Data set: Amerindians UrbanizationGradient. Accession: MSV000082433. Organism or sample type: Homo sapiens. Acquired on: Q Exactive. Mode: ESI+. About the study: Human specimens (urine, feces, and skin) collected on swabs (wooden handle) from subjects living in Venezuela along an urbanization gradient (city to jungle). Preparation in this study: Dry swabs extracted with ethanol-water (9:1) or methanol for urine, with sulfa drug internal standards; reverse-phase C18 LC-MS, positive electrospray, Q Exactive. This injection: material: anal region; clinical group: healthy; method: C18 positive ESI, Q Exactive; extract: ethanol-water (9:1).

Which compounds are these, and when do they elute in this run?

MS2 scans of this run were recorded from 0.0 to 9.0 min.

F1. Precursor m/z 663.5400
High [> 30 %]: [522.5262 [C34H68NO2+]]
Mid [5–30 %]: [523.5306, 523.4730, 109.1013 [C8H13+], 95.0857 [C7H11+], 83.0858 [C6H11+], 81.0701 [C6H9+], 71.0859 [C5H11+], 69.0702 [C5H9+], 67.0546 [C5H7+], 57.0704 [C4H9+]]
Low [≤ 5 %]: [504.5165 [C34H66NO+], 256.2639, 97.1013 [C7H13+]]
F2. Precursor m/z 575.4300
High [> 30 %]: [575.4244 [precursor], 319.1875 [C17H28NaO4+]]
Mid [5–30 %]: [320.1907, 291.1570 [C15H24NaO4+], 81.0699 [C6H9+]]
Low [≤ 5 %]: [319.2249, 305.1719 [C16H26NaO4+], 261.1441, 125.0962, 123.1169, 121.1011, 95.0856, 73.0287, 57.0704]
F3. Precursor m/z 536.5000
High [> 30 %]: [280.2630 [C18H34NO+], 60.0449 [C2H6NO+]]
Mid [5–30 %]: [298.2737 [C18H36NO2+], 282.2785 [C18H36NO+], 264.2679 [C18H34N+], 263.2367 [C18H31O+], 262.2531 [C18H32N+], 256.2629 [C16H34NO+], 109.1014 [C8H13+], 95.0855 [C7H11+], 81.0701 [C6H9+], 71.0860 [C5H11+], 67.0545 [C5H7+], 57.0704 [C4H9+]]
F4. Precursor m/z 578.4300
High [> 30 %]: [245.1381 [C12H21O5+], 227.1279 [C12H19O4+], 189.1120 [C9H17O4+], 125.0961, 97.1012 [C7H13+]]
Mid [5–30 %]: [525.3785 [C30H53O7+], 355.2845 [C21H39O4+], 109.1012 [C8H13+], 107.0855 [C8H11+], 95.0855 [C7H11+], 83.0856 [C6H11+], 81.0700 [C6H9+], 69.0702 [C5H9+], 67.0546 [C5H7+]]
F5. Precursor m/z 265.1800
High [> 30 %]: [265.1789 [precursor], 248.1646, 197.0089, 192.1380, 135.1166 [C10H15+], 135.0803 [C9H11O+], 121.1012, 109.1013 [C8H13+], 107.0855 [C8H11+], 95.0856 [C7H11+], 93.0699 [C7H9+], 81.0701 [C6H9+], 69.0702 [C5H9+], 67.0546 [C5H7+]]
F6. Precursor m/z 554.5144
High [> 30 %]: [264.2684 [C18H34N+]]
Mid [5–30 %]: [518.4935 [C34H64NO2+], 282.2786 [C18H36NO+], 265.2722, 252.2685 [C17H34N+]]
Low [≤ 5 %]: [536.5001, 506.4919, 95.0857, 89.0598, 82.0654 [C5H8N+], 81.0701, 73.0287 [C3H5O2+], 57.0704, 56.0500]
F7. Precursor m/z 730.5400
High [> 30 %]: [195.0030, 184.0735 [C5H15NO4P+]]
Mid [5–30 %]: [730.5495, 558.5234 [C37H68NO2+], 95.0856 [C7H11+], 86.0966 [C5H12N+]]
Low [≤ 5 %]: [362.3039 [C23H40NO2+], 339.2894, 176.9924, 124.9998 [C2H6O4P+], 120.9661, 87.0443 [C4H7O2+], 81.0701 [C6H9+], 57.0704 [C4H9+]]
F8. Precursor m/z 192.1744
High [> 30 %]: [192.1746 [precursor], 175.1479 [C13H19+], 135.1168 [C10H15+], 133.1011, 123.1043, 119.0855 [C9H11+], 108.0808 [C7H10N+], 107.0856 [C8H11+], 105.0699 [C8H9+], 93.0699 [C7H9+], 69.0702 [C5H9+]]
Mid [5–30 %]: [147.1169 [C11H15+], 133.0646, 98.0965 [C6H12N+]]
F9. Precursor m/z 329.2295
High [> 30 %]: [329.2296 [precursor]]
Mid [5–30 %]: [293.2095, 125.0960, 111.0804 [C7H11O+], 109.1012 [C8H13+], 107.0855 [C8H11+], 99.0441 [C5H7O2+], 98.9841, 97.1011 [C7H13+], 95.0855 [C7H11+], 93.0699 [C7H9+], 83.0857 [C6H11+], 81.0700 [C6H9+], 67.0546 [C5H7+]]
F10. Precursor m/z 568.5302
High [> 30 %]: [508.5087 [C33H66NO2+], 284.2942 [C18H38NO+], 266.2839 [C18H36N+], 242.2478 [C15H32NO+], 155.1067 [C9H15O2+], 137.0961 [C9H13O+], 109.1012 [C8H13+], 95.0855 [C7H11+], 93.0699 [C7H9+], 81.0701 [C6H9+]]
Mid [5–30 %]: [550.5164 [C35H68NO3+], 119.0855 [C9H11+], 67.0546 [C5H7+], 60.0449 [C2H6NO+]]
F11. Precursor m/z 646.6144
High [> 30 %]: [264.2683 [C18H34N+]]
Mid [5–30 %]: [282.2788 [C18H36NO+], 265.2726, 252.2685 [C17H34N+], 59.0497 [C3H7O+]]
Low [≤ 5 %]: [628.6036, 117.0911, 109.1013, 95.0857, 87.0442, 82.0654, 81.0701, 57.0340]
F12. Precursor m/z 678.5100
High [> 30 %]: [537.4877 [C34H65O4+], 184.0735 [C5H15NO4P+], 95.0856 [C7H11+], 81.0701 [C6H9+], 71.0859 [C5H11+], 57.0704 [C4H9+]]
Mid [5–30 %]: [538.5096, 264.2684 [C18H34N+], 109.1013 [C8H13+], 97.1012 [C7H13+], 85.1013 [C6H13+], 83.0857 [C6H11+], 69.0703 [C5H9+], 67.0546 [C5H7+]]
F13. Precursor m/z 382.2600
High [> 30 %]: [290.2108 [C18H28NO2+], 193.1223 [C12H17O2+], 192.1382 [C12H18NO+], 164.1070 [C10H14NO+]]
Mid [5–30 %]: [364.2484 [C21H34NO4+], 189.1121 [C9H17O4+], 138.1276 [C9H16N+], 135.0803 [C9H11O+], 125.0961, 107.0855 [C8H11+], 99.0804 [C6H11O+], 97.1012 [C7H13+], 80.0496 [C5H6N+], 71.0858 [C5H11+]]

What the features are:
F1 (663.5400): [M+H]+ of PE-Cer 34:0;O2, C36H75N2O6P. It comes off at 7.71 min.
F2 (575.4300): C33H60NaO6+; most likely C33H60O6 as [M+Na]+. No structure assigned. It comes off at 6.57 min.
F3 (536.5000): Ion formula C34H66NO3+; adduct and structure open. It comes off at 6.63 min.
F4 (578.4300): C30H60NO9+; most likely C30H56O9 as [M+NH4]+. No structure assigned. It comes off at 5.23 min.
F5 (265.1800): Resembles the [M+H]+ spectrum of FA 18:3;O (m/z 295.2268); the precursor differs by -C2H6. Likely C16H24O3, observed as [M+H]+. The formula is firmer than the structure. It comes off at 4.38 min.
F6 (554.5144): C34H68NO4+; most likely C34H67NO4 as [M+H]+. No structure assigned. It comes off at 7.28 min.
F7 (730.5400): Lipid: PC 32:2 (C40H76NO8P, [M+H]+). It comes off at 7.71 min.
F8 (192.1744): Ion formula C13H22N+; adduct and structure open. It comes off at 3.62 min.
F9 (329.2295): C16H34NaO5+; most likely C16H34O5 as [M+Na]+. No structure assigned. Another ion of the same compound would help confirm this. It comes off at 4.70 min.
F10 (568.5302): C35H70NO4+; most likely C35H69NO4 as [M+H]+. No structure assigned. It comes off at 6.00 min.
F11 (646.6144): Fragments are those of a ceramide. Mass fits Cer 18:1;O2/24:2, C42H79NO3, as [M+H]+. It comes off at 7.16 min.
F12 (678.5100): Ion formula C36H73NO8P+; adduct and structure open. It comes off at 7.70 min.
F13 (382.2600): C21H36NO5+; most likely C21H35NO5 as [M+H]+. No structure assigned. It comes off at 4.92 min.
